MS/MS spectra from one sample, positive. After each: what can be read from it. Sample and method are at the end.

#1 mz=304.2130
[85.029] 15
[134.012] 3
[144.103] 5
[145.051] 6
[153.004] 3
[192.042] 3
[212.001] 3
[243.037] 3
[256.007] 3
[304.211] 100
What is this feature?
Lipid: CAR 8:0;O (C15H29NO5, [M+H]+). RT 4.1 min.
Peak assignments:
304.211 C15H30NO5+ precursor
144.103 C7H14NO2+
85.029 C4H5O2+

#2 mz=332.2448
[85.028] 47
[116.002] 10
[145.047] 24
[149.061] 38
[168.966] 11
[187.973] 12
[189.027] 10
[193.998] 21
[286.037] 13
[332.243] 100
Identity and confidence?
Level 3: CAR 10:0;O | C17H33NO5 | [M+H]+. RT 5.2 min.
Peak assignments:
332.243 C17H34NO5+ precursor
149.061 C9H9O2+
85.028 C4H5O2+

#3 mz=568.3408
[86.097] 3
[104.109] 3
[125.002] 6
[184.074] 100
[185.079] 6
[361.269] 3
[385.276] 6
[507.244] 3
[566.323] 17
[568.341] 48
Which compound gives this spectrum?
Ion formula C30H51NO7P+; adduct and structure open. Class: Glycerophospholipids. RT 7.9 min.
Peak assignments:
568.341 C30H51NO7P+ precursor
385.276 C25H37O3+
184.074 C5H15NO4P+

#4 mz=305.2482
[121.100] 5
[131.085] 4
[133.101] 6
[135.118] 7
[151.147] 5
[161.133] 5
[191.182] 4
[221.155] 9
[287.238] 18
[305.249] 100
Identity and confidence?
Ion formula C20H33O2+; adduct and structure open. RT 10.1 min.
Peak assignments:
305.249 C20H33O2+ precursor
287.238 C20H31O+ (loss of H2O)
221.155 C14H21O2+ (loss of C6H12)
161.133 C12H17+
151.147 C11H19+
135.118 C10H15+
133.101 C10H13+
131.085 C10H11+

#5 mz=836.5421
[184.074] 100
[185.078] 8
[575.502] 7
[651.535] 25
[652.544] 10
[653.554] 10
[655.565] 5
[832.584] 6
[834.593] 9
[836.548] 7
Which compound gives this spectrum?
C46H79NO10P+; most likely C46H78NO10P as [M+H]+. No structure assigned. Class: Glycerophospholipids. RT 11.2 min.
Peak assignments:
836.548 C46H79NO10P+ precursor
655.565 C43H75O4+
653.554 C43H73O4+
652.544 C39H75NO4P+
575.502 C37H67O4+
184.074 C5H15NO4P+

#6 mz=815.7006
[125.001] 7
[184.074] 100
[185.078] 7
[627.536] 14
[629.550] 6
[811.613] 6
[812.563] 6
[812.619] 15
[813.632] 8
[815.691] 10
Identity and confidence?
SM 42:1;O2, C47H95N2O6P, [M+H]+; sphingomyelin by its class-specific fragments. Sum composition; the individual chains are not resolved. RT 11.7 min.
Peak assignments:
184.074 C5H15NO4P+
125.001 C2H6O4P+

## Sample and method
Sample origin: Mus musculus
Mass spectrometer: maXis
Material: placenta
Dataset: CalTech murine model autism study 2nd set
